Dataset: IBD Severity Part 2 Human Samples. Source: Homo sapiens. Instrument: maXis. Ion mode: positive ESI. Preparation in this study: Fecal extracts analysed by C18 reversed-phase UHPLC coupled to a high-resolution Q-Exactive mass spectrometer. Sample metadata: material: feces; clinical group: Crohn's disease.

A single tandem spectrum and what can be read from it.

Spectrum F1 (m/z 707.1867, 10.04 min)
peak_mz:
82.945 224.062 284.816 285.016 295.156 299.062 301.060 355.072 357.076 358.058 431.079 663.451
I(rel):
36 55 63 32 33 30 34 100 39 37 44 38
Ion formula C30H36NaO18+; adduct and structure open. This ion alone may not settle the call. (p = 0.97).
Peak assignments: 299.062: C9H15O11+
